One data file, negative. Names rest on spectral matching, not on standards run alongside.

{"title": 1, "energy": 30, "selected_ion_mz": 129.0558, "charge_state": "1-", "ms2": [[129.0556, 4, "precursor"], [85.0294, 100, "C4H5O2- loss of C2H4O"]]}
Call: Ion C6H9O3-, likely [M-H]- of C6H10O3; structure open. Eluted at 1.2 min.
Chance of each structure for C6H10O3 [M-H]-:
4-methyl-2-oxopentanoic acid, CC(C)CC(=O)C(=O)O (0.37)
2-Oxohexanoic acid, CCCCC(=O)C(=O)O (0.04)
not listed (0.59)

{"title": 2, "energy": 30, "selected_ion_mz": 483.2210, "charge_state": "1-", "ms2": [[483.2202, 100, "precursor"], [453.2085, 18], [421.2186, 2], [396.1903, 2], [394.1731, 7, "C17H24N5O6- loss of C3H7NO2"], [355.1613, 20, "C15H23N4O6-"], [351.1322, 4, "C17H21NO7-•"], [328.8560, 2], [315.1312, 3, "C12H19N4O6-"], [311.1745, 3], [298.8031, 2], [283.1412, 2, "C12H19N4O4-"], [281.0897, 2, "C11H13N4O5-"], [258.1090, 3, "C10H16N3O5-"], [257.1255, 13, "C10H17N4O4-"], [255.1462, 3, "C11H19N4O3-"], [242.1137, 3], [240.0986, 7, "C10H14N3O4-"], [239.1145, 4], [226.9575, 3], [214.1207, 2], [201.0872, 2, "C8H13N2O4-"], [196.1089, 2, "C9H14N3O2-"], [185.0933, 38, "C8H13N2O3-"], [171.0767, 4, "C7H11N2O3-"], [153.0667, 6, "C7H9N2O2-"], [128.0354, 4, "C5H6NO3-"], [127.0510, 3, "C5H7N2O2-"], [114.0561, 8, "C5H8NO2-"], [110.0248, 24, "C5H4NO2-"], [96.9602, 14], [88.0404, 12, "C3H6NO2-"], [74.0246, 3, "C2H4NO2-"]]}
Call: Ion C20H31N6O8-, likely [M-H]- of C20H32N6O8; structure open. Eluted at 1.3 min.

{"title": 3, "energy": 30, "selected_ion_mz": 485.2364, "charge_state": "1-", "ms2": [[485.2373, 78, "precursor"], [393.1434, 7], [315.1703, 6], [297.1575, 13, "C13H21N4O4-"], [240.0991, 18, "C10H14N3O4-"], [200.1045, 3], [187.1089, 9, "C8H15N2O3-"], [187.0725, 100, "C7H11N2O4-"], [186.1248, 20, "C8H16N3O2-"], [169.0986, 17, "C8H13N2O2-"], [169.0622, 4], [167.0456, 11, "C7H7N2O3-"], [143.0829, 4], [130.0509, 9, "C5H8NO3-"], [129.1028, 8, "C6H13N2O-"], [127.0514, 18, "C5H7N2O2-"], [126.0196, 23, "C5H4NO3-"], [96.9601, 22], [74.0246, 11, "C2H4NO2-"], [53.9158, 3]]}
Call: Ion C20H33N6O8-, likely [M-H]- of C20H34N6O8; structure open. Likely class: Carboxylic acids and derivatives. Eluted at 1.2 min.

{"title": 4, "energy": 30, "selected_ion_mz": 272.1617, "charge_state": "1-", "ms2": [[272.1617, 54, "precursor"], [228.1718, 73, "C11H22N3O2- loss of CO2"], [197.1293, 20, "C10H17N2O2- loss of C2H5NO2"], [185.1165, 4], [129.1034, 12, "C6H13N2O-"], [115.0878, 4, "C5H11N2O-"], [74.0247, 100, "C2H4NO2-"]]}
Call: Ion formula C12H22N3O4-; adduct and structure open. Eluted at 1.3 min.

{"title": 5, "energy": 30, "selected_ion_mz": 230.1146, "charge_state": "1-", "ms2": [[230.1147, 87, "precursor"], [213.0891, 5], [196.0615, 5], [186.1247, 67, "C8H16N3O2- loss of CO2"], [186.0224, 26], [173.0939, 6, "C7H13N2O3- loss of C2H3NO"], [169.0983, 6, "C8H13N2O2- loss of CH3NO2"], [129.1033, 72, "C6H13N2O-"], [116.0718, 100, "C5H10NO2-"], [113.0354, 31, "C4H5N2O2-"], [102.9488, 5], [87.0563, 28, "C3H7N2O-"], [74.0248, 4, "C2H4NO2-"], [73.0410, 4, "C2H5N2O-"]]}
Call: Ion formula C9H16N3O4-; adduct and structure open. Likely class: Carboxylic acids and derivatives. Eluted at 1.2 min.

{"title": 6, "energy": 30, "selected_ion_mz": 359.1569, "charge_state": "1-", "ms2": [[359.1576, 49, "precursor"], [341.1461, 25, "C14H21N4O6- loss of H2O"], [331.1152, 11], [324.1201, 8, "C14H18N3O6- loss of H2O + NH3"], [315.2048, 20], [297.1568, 7, "C13H21N4O4- loss of CH2O3"], [284.1255, 27, "C12H18N3O5- loss of C2H5NO2"], [271.2131, 14], [266.1141, 12, "C12H16N3O4- loss of C2H7NO3"], [244.1310, 8, "C10H18N3O4-"], [240.1356, 22, "C11H18N3O3-"], [230.1141, 31, "C9H16N3O4-"], [227.1048, 7], [226.1189, 13, "C10H16N3O3-"], [223.1081, 8, "C11H15N2O3-"], [222.1230, 11], [212.1048, 6, "C9H14N3O3-"], [209.0934, 21, "C10H13N2O3-"], [186.0607, 7], [185.0563, 22, "C7H9N2O4-"], [179.1189, 16, "C10H15N2O-"], [173.0932, 37, "C7H13N2O3-"], [167.0469, 9, "C7H7N2O3-"], [166.0873, 64, "C9H12NO2-"], [146.0450, 13, "C5H8NO4-"], [141.0675, 10, "C6H9N2O2-"], [131.0462, 33, "C4H7N2O3-"], [130.0874, 23, "C6H12NO2-"], [129.0389, 8], [128.0352, 100, "C5H6NO3-"], [127.0513, 48, "C5H7N2O2-"], [115.0038, 8, "C4H3O4-"], [114.0199, 7, "C4H4NO3-"], [113.0358, 8, "C4H5N2O2-"], [74.0247, 46, "C2H4NO2-"], [73.0409, 7, "C2H5N2O-"]]}
Call: Ion formula C14H23N4O7-; adduct and structure open. Eluted at 1.2 min.

{"title": 7, "energy": 30, "selected_ion_mz": 144.0667, "charge_state": "1-", "ms2": [[144.0667, 96, "precursor"], [126.0561, 22, "C6H8NO2- loss of H2O"], [102.0561, 100, "C4H8NO2- loss of C2H2O"], [100.0768, 77, "C5H10NO- loss of CO2"], [100.0403, 10], [100.0040, 3], [58.0298, 32, "C2H4NO- loss of C4H6O2"], [54.0348, 9, "C3H4N- loss of C3H6O3"]]}
Call: 4-acetamidobutanoate, C6H11NO3, [M-H]-, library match (level 2). SMILES CC(=O)NCCCC(=O)O. Class: Organic acids and derivatives > Carboxylic acids and derivatives. Eluted at 1.3 min.

{"title": 8, "energy": 30, "selected_ion_mz": 613.2593, "charge_state": "1-", "ms2": [[613.2595, 100, "precursor"], [595.2484, 33, "C24H35N8O10- loss of H2O"], [551.2629, 3], [538.2252, 21, "C22H32N7O9- loss of C2H5NO2"], [520.2216, 3], [494.2344, 6], [465.3556, 1], [427.1994, 9, "C22H27N4O5-"], [419.2082, 2], [410.1674, 17], [352.1655, 2], [313.1192, 2, "C17H17N2O4-"], [309.1552, 2, "C13H25O8-"], [299.1369, 6], [295.1042, 3], [291.1464, 6, "C14H19N4O3-"], [281.1249, 2], [255.1475, 2], [242.1141, 7, "C10H16N3O4-"], [238.0837, 6, "C10H12N3O4-"], [236.0648, 2], [202.0845, 4, "C8H8N7-"], [198.1234, 2], [198.0900, 2], [185.0570, 5, "C7H9N2O4-"], [184.0726, 12, "C7H10N3O3-"], [175.0389, 1], [167.0460, 8, "C7H7N2O3-"], [131.0459, 2, "C4H7N2O3-"], [128.0358, 5, "C5H6NO3-"], [127.0516, 4, "C5H7N2O2-"], [122.1350, 2], [117.0093, 1], [96.9601, 6]]}
Call: Ion C24H37N8O11-, likely [M-H]- of C24H38N8O11; structure open. Likely class: Polypeptides. Eluted at 1.2 min.

{"title": 9, "energy": 30, "selected_ion_mz": 304.1515, "charge_state": "1-", "ms2": [[304.1511, 44, "precursor"], [274.1408, 100, "C11H20N3O5- loss of CH2O"], [274.1029, 4], [260.1257, 7, "C10H18N3O5- loss of C2H4O"], [256.1306, 7, "C11H18N3O4- loss of CH4O2"], [244.1300, 29, "C10H18N3O4- loss of C2H4O2"], [242.1507, 9, "C11H20N3O3- loss of CH2O3"], [230.1515, 8, "C10H20N3O3- loss of C2H2O3"], [230.1161, 3], [229.9694, 4], [217.1194, 13, "C9H17N2O4- loss of C3H5NO2"], [212.1405, 56, "C10H18N3O2- loss of C2H4O4"], [200.1403, 28, "C9H18N3O2-"], [199.1087, 23, "C9H15N2O3-"], [169.0985, 5, "C8H13N2O2-"], [155.1189, 5, "C8H15N2O-"], [111.0199, 17, "C4H3N2O2-"], [110.0360, 6, "C4H4N3O-"], [104.0353, 32, "C3H6NO3-"], [103.0513, 4, "C3H7N2O2-"], [74.0247, 46, "C2H4NO2-"]]}
Call: Ion formula C12H22N3O6-; adduct and structure open. Eluted at 1.2 min.

{"title": 10, "energy": 30, "selected_ion_mz": 566.2584, "charge_state": "1-", "ms2": [[566.2582, 100, "precursor"], [548.2491, 3, "C24H34N7O8- loss of H2O"], [420.1879, 18, "C19H26N5O6-"], [412.1850, 3, "C19H28N2O8-•"], [368.1925, 7, "C15H30NO9-"], [341.1468, 2, "C14H21N4O6-"], [299.1375, 1], [271.1765, 1], [271.1415, 2, "C11H19N4O4-"], [266.1155, 2], [255.1466, 2, "C11H19N4O3-"], [242.1150, 22], [240.1369, 2], [224.1040, 4, "C10H14N3O3-"], [222.1223, 1], [214.1199, 4, "C9H16N3O3-"], [212.1045, 2, "C9H14N3O3-"], [198.1253, 5, "C9H16N3O2-"], [180.1139, 1, "C9H14N3O-"], [171.0770, 1], [169.0611, 2, "C7H9N2O3-"], [153.0669, 27, "C7H9N2O2-"], [145.0619, 7, "C5H9N2O3-"], [129.0667, 1, "C5H9N2O2-"], [128.0351, 3, "C5H6NO3-"], [127.0514, 13, "C5H7N2O2-"], [126.0198, 1, "C5H4NO3-"], [113.0720, 1, "C5H9N2O-"], [110.0247, 9, "C5H4NO2-"], [109.0403, 1, "C5H5N2O-"], [96.9602, 2], [62.9186, 4]]}
Call: Ion C24H36N7O9-, likely [M-H]- of C24H37N7O9; structure open. Likely class: Polypeptides. Eluted at 1.3 min.

{"title": 11, "energy": 30, "selected_ion_mz": 213.1246, "charge_state": "1-", "ms2": [[213.1245, 100, "precursor"], [196.0611, 2], [169.1347, 24, "C9H17N2O- loss of CO2"], [169.0985, 6, "C8H13N2O2- loss of C2H4O"], [167.1189, 1, "C9H15N2O- loss of CH2O2"], [142.0869, 2, "C7H12NO2- loss of C3H5NO"], [141.1031, 3, "C7H13N2O- loss of C3H4O2"], [126.0562, 4, "C6H8NO2- loss of C4H9NO"], [126.0435, 2], [116.0717, 7, "C5H10NO2- loss of C5H7NO"], [115.0760, 1], [113.0725, 1], [113.0357, 7, "C4H5N2O2-"], [109.0167, 2], [100.0770, 1, "C5H10NO-"], [87.0085, 2, "C3H3O3-"], [68.0504, 2, "C4H6N-"]]}
Call: Ion formula C10H17N2O3-; adduct and structure open. Eluted at 1.2 min.

{"title": 12, "energy": 30, "selected_ion_mz": 556.2375, "charge_state": "1-", "ms2": [[556.2369, 100, "precursor"], [538.2262, 19, "C22H32N7O9- loss of H2O"], [512.2482, 2, "C21H34N7O8- loss of CO2"], [494.2357, 3, "C21H32N7O7- loss of CH2O3"], [481.2041, 4, "C20H29N6O8- loss of C2H5NO2"], [441.1730, 6, "C17H25N6O8-"], [402.1625, 2, "C15H24N5O8-"], [384.1490, 2, "C10H22N7O9-"], [372.4431, 2], [370.1743, 3], [353.1469, 7, "C15H21N4O6-"], [313.1150, 3], [312.1310, 3, "C12H18N5O5-"], [295.1018, 2], [282.1083, 7, "C10H14N6O4-•"], [273.1207, 10, "C10H17N4O5-"], [272.1357, 5], [238.0839, 4], [225.0885, 5], [216.0993, 7, "C8H14N3O4-"], [202.0838, 4], [198.0890, 2, "C8H12N3O3-"], [195.0780, 3, "C9H11N2O3-"], [185.0936, 4, "C8H13N2O3-"], [185.0573, 12], [184.0726, 4, "C7H10N3O3-"], [171.0772, 7, "C7H11N2O3-"], [167.0458, 4, "C7H7N2O3-"], [145.0627, 3, "C5H9N2O3-"], [144.0782, 8, "C5H10N3O2-"], [141.0674, 2, "C6H9N2O2-"], [128.0353, 35, "C5H6NO3-"], [127.0511, 4, "C5H7N2O2-"], [124.0404, 2, "C6H6NO2-"], [96.9598, 5], [74.0248, 5, "C2H4NO2-"]]}
Call: Ion formula C22H34N7O10-; adduct and structure open. Eluted at 1.3 min.

{"title": 13, "energy": 30, "selected_ion_mz": 571.2369, "charge_state": "1-", "ms2": [[571.2360, 37, "precursor"], [527.2104, 100, "C21H31N6O10- loss of C2H4O"], [509.2041, 7], [470.1921, 9], [452.1846, 3], [412.1456, 10], [385.1729, 6, "C16H25N4O7-"], [373.1391, 10, "C17H19N5O5-•"], [355.1243, 13, "C13H23O11-"], [341.1464, 69, "C14H21N4O6-"], [337.1159, 5, "C14H17N4O6-"], [315.1333, 5], [301.1146, 4], [298.1052, 6, "C12H16N3O6-"], [297.1574, 5, "C13H21N4O4-"], [244.0945, 3], [242.0789, 3], [226.0833, 5, "C9H12N3O4-"], [187.0726, 8, "C7H11N2O4-"], [185.0567, 15, "C7H9N2O4-"], [171.0775, 14, "C7H11N2O3-"], [128.0353, 15, "C5H6NO3-"], [96.9603, 6], [74.0248, 16, "C2H4NO2-"]]}
Call: Ion formula C23H35N6O11-; adduct and structure open. Eluted at 1.2 min.

{"title": 14, "energy": 30, "selected_ion_mz": 330.1672, "charge_state": "1-", "ms2": [[330.1668, 38, "precursor"], [286.1764, 23, "C13H24N3O4- loss of CO2"], [215.1400, 25, "C10H19N2O3-"], [214.1562, 100, "C10H20N3O2-"], [197.1297, 6, "C10H17N2O2-"], [145.0618, 5, "C5H9N2O3-"], [132.0302, 13, "C4H6NO4-"], [130.0876, 12, "C6H12NO2-"], [127.0512, 4], [115.0037, 42, "C4H3O4-"], [88.0404, 26, "C3H6NO2-"], [71.0138, 12, "C3H3O2-"]]}
Call: Ion formula C14H24N3O6-; adduct and structure open. Eluted at 1.3 min.

{"title": 15, "energy": 30, "selected_ion_mz": 685.2793, "charge_state": "1-", "ms2": [[685.2797, 100, "precursor"], [667.2645, 23], [655.2704, 34, "C22H44FN4O17- loss of CH2O"], [654.2721, 3], [641.2701, 3], [637.2590, 13, "C22H42FN4O16- loss of CH4O2"], [538.2229, 4], [531.2057, 11], [469.2083, 29, "C20H34FO11-"], [455.1907, 3], [451.1967, 5], [412.1818, 15, "C16H30NO11-"], [398.1667, 19, "C15H28NO11-"], [343.1261, 34], [341.1463, 17], [325.1161, 16], [313.1154, 35], [272.0895, 6], [256.0938, 17, "C10H14N3O5-"], [242.0781, 15, "C9H12N3O5-"], [232.0948, 5], [215.0677, 3], [214.0835, 6], [212.1040, 3, "C9H14N3O3-"], [201.8841, 3], [199.0736, 5, "C5H12FN2O5-"], [187.0717, 4, "C7H11N2O4-"], [185.0565, 23, "C7H9N2O4-"], [184.0736, 4], [167.0461, 3, "C7H7N2O3-"], [128.0352, 34, "C5H6NO3-"], [127.0520, 3], [110.0242, 12, "C5H4NO2-"], [106.9548, 3], [96.9606, 4]]}
Call: Precursor ion composition C23H46FN4O18-; no structure assigned. Eluted at 1.2 min.

{"title": 16, "energy": 30, "selected_ion_mz": 386.1203, "charge_state": "1-", "ms2": [[386.1187, 10, "precursor"], [368.1091, 8, "C15H18N3O8- loss of H2O"], [257.0769, 10, "C10H13N2O6-"], [239.0675, 51, "C10H11N2O5-"], [213.0875, 5, "C9H13N2O4-"], [146.0459, 34, "C5H8NO4-"], [128.0354, 100, "C5H6NO3-"]]}
Call: Ion formula C15H20N3O9-; adduct and structure open. Eluted at 1.2 min.

{"title": 17, "energy": 30, "selected_ion_mz": 331.1626, "charge_state": "1-", "ms2": [[331.1613, 81, "precursor"], [314.1372, 9], [301.1525, 74, "C12H21N4O5- loss of CH2O"], [287.1360, 22, "C11H19N4O5- loss of C2H4O"], [284.1261, 22, "C12H18N3O5- loss of CH5NO"], [267.0995, 15, "C12H15N2O5- loss of CH8N2O"], [257.1628, 10], [243.1481, 9], [216.1362, 29, "C9H18N3O3-"], [214.0851, 7], [200.1396, 8, "C9H18N3O2-"], [198.1260, 13], [187.1085, 9, "C8H15N2O3-"], [186.1246, 100, "C8H16N3O2-"], [184.0734, 17, "C7H10N3O3-"], [172.1087, 12, "C7H14N3O2-"], [143.1203, 7], [131.0466, 36, "C4H7N2O3-"], [130.0878, 16, "C6H12NO2-"], [127.0510, 12, "C5H7N2O2-"], [116.0717, 35, "C5H10NO2-"], [114.0199, 55, "C4H4NO3-"], [113.0358, 22, "C4H5N2O2-"], [104.0355, 16, "C3H6NO3-"], [103.0517, 11, "C3H7N2O2-"], [96.0090, 33, "C4H2NO2-"], [88.0405, 26, "C3H6NO2-"], [74.0249, 22, "C2H4NO2-"], [73.0408, 14, "C2H5N2O-"]]}
Call: Ion C13H23N4O6-, likely [M-H]- of C13H24N4O6; structure open. Eluted at 1.2 min.

{"title": 18, "energy": 30, "selected_ion_mz": 201.1246, "charge_state": "1-", "ms2": [[201.1246, 65, "precursor"], [159.0776, 4], [157.1347, 16, "C8H17N2O- loss of CO2"], [130.0873, 100, "C6H12NO2- loss of C3H5NO"], [115.0877, 17, "C5H11N2O- loss of C4H6O2"], [112.0404, 5, "C5H6NO2- loss of C4H11NO"], [89.0245, 4], [88.0404, 73, "C3H6NO2-"], [86.0247, 3]]}
Call: Ion C9H17N2O3-, likely [M-H]- of C9H18N2O3; structure open. Likely class: Carboxylic acids and derivatives. Eluted at 1.2 min.

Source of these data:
Species: Lacticaseibacillus casei
Instrument: Thermo Orbitrap Exploris 120
Run details: treatment: hydrogen peroxide oxidative stress; medium: MRS; genotype: wild type; material: bacterial cells; method: negative ion mode, reversed phase; time: 2 hours; dose: 1.5 mM
Dataset: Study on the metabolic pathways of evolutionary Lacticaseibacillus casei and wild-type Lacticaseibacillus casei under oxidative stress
